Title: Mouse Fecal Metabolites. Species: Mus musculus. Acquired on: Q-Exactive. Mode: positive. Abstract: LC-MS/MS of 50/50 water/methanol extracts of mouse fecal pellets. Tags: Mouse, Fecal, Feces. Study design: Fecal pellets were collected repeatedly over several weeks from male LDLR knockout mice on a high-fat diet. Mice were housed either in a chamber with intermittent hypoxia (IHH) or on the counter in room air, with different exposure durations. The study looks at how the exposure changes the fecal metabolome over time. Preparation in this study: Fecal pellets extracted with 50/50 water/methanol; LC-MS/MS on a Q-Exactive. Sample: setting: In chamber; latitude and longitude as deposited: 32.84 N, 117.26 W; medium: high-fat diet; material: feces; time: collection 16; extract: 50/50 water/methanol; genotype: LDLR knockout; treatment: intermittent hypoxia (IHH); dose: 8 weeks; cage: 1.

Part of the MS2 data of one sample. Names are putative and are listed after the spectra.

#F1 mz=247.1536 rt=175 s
229.1433 : 100 [C12H21O4+]
147.1170 : 74 [C11H15+]
165.1275 : 37 [C11H17O+]
175.1118 : 22 [C12H15O+]
230.1467 : 18
81.0700 : 16 [C6H9+]
193.1227 : 15 [C12H17O2+]
123.1169 : 14 [C9H15+]
157.1012 : 14 [C12H13+]
148.1203 : 12
105.0699 : 12 [C8H9+]
119.0857 : 10 [C9H11+]
124.0871 : 10
121.1013 : 10 [C9H13+]
211.1328 : 8 [C12H19O3+]
91.0542 : 8 [C7H7+]
166.1309 : 7
133.1011 : 5 [C10H13+]
107.0855 : 5 [C8H11+]
67.0546 : 4 [C5H7+]
93.0698 : 4 [C7H9+]
97.0647 : 4
176.1153 : 4
69.0701 : 3
109.0650 : 3
#F2 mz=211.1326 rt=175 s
147.1170 : 100 [C11H15+]
81.0700 : 58 [C6H9+]
119.0857 : 38 [C9H11+]
105.0700 : 34 [C8H9+]
123.1169 : 32 [C9H15+]
157.1012 : 28 [C12H13+]
91.0542 : 27 [C7H7+]
175.1119 : 26 [C12H15O+]
165.1275 : 23 [C11H17O+]
121.1013 : 23 [C9H13+]
67.0546 : 18 [C5H7+]
148.1204 : 16
97.0648 : 15 [C6H9O+]
133.1014 : 12 [C10H13+]
107.0856 : 12 [C8H11+]
93.0699 : 12 [C7H9+]
69.0702 : 11 [C5H9+]
79.0544 : 10 [C6H7+]
95.0855 : 9 [C7H11+]
109.0649 : 9 [C7H9O+]
129.0700 : 9 [C10H9+]
55.0183 : 7 [C3H3O+]
83.0856 : 7 [C6H11+]
83.0492 : 6 [C5H7O+]
55.0547 : 6 [C4H7+]
95.0491 : 5 [C6H7O+]
131.0858 : 5 [C10H11+]
158.1045 : 5
149.0962 : 5 [C10H13O+]
99.0804 : 5 [C6H11O+]
85.0649 : 4 [C5H9O+]
193.1231 : 4 [C12H17O2+]
176.1151 : 4
82.0733 : 4
120.0890 : 4
124.1204 : 4
#F3 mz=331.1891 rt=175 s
313.1791 : 100 [C20H25O3+]
209.1328 : 63 [C16H17+]
267.1740 : 60 [C19H23O+]
295.1687 : 59 [C20H23O2+]
59.0496 : 35 [C3H7O+]
314.1823 : 28
269.1899 : 25 [C19H25O+]
315.1947 : 24
249.1638 : 23 [C19H21+]
123.0441 : 19 [C7H7O2+]
251.1792 : 17 [C19H23+]
296.1716 : 17
285.1841 : 17 [C19H25O2+]
287.1999 : 16 [C19H27O2+]
268.1819 : 15 [C19H24O+•]
183.1169 : 15 [C14H15+]
157.1014 : 14 [C12H13+]
145.1015 : 13 [C11H13+]
131.0858 : 13 [C10H11+]
210.1398 : 12 [C16H18+•]
197.1332 : 12 [C15H17+]
159.1167 : 11 [C12H15+]
199.1486 : 11 [C15H19+]
95.0856 : 11 [C7H11+]
81.0700 : 11 [C6H9+]
185.1356 : 10
107.0868 : 10
241.1952 : 10 [C18H25+]
147.1189 : 10
227.1437 : 10 [C16H19O+]
169.1037 : 9
171.1170 : 9 [C13H15+]
147.0806 : 9 [C10H11O+]
161.0961 : 9 [C11H13O+]
119.0871 : 9
86.0965 : 9
#F4 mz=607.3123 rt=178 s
343.1653 : 100 [C19H23N2O4+]
344.1713 : 41
607.3128 : 10 [C33H43N4O7+ precursor]
86.0965 : 6 [C5H12N+]
70.0655 : 5 [C4H8N+]
464.2194 : 4 [C26H30N3O5+]
180.1023 : 4 [C10H14NO2+]
465.2224 : 4
#F5 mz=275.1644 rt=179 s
275.1636 : 100 [C17H23O3+ precursor]
147.0807 : 64 [C10H11O+]
229.1588 : 36 [C16H21O+]
107.0492 : 27 [C7H7O+]
232.1809 : 22
109.1012 : 20 [C8H13+]
159.0805 : 17 [C11H11O+]
133.0650 : 17 [C9H9O+]
173.0988 : 17
231.1742 : 17 [C16H23O+]
95.0856 : 16 [C7H11+]
121.1013 : 14 [C9H13+]
259.1321 : 14 [C16H19O3+]
123.0807 : 13 [C8H11O+]
121.0663 : 13
231.1415 : 12
109.0650 : 11 [C7H9O+]
148.0859 : 9
230.1656 : 9 [C16H22O+•]
213.1673 : 9
97.0658 : 9 [C6H9O+]
81.0708 : 7 [C6H9+]
131.0874 : 7
84.0818 : 6
105.0705 : 5 [C8H9+]
173.1341 : 5
201.1299 : 4
179.0727 : 4
159.1182 : 4
149.0979 : 4
257.1555 : 4 [C17H21O2+]
107.0866 : 3 [C8H11+]
93.0705 : 3 [C7H9+]
123.1182 : 3
119.0864 : 3 [C9H11+]
171.1186 : 3

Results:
F1 (247.1536): Likely formula C12H22O5 ([M+H]+, ion C12H23O5+).
Candidates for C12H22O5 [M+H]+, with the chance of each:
3-hydroxydodecanedioic acid, O=C(O)CCCCCCCCC(O)CC(=O)O, p=0.30
6-hydroxydodecanedioic acid, O=C(O)CCCCCC(O)CCCCC(=O)O, p=0.08
5-hydroxydodecanedioic acid, O=C(O)CCCCCCC(O)CCCC(=O)O, p=0.05
none of these, p=0.57
F2 (211.1326): Composition C12H19O3+; not identified further. Possibly formed in the source.
F3 (331.1891): Composition C20H27O4+; not identified further.
F4 (607.3123): Likely formula C33H42N4O7 ([M+H]+, ion C33H43N4O7+).
F5 (275.1644): Level 4: C17H23O3+.
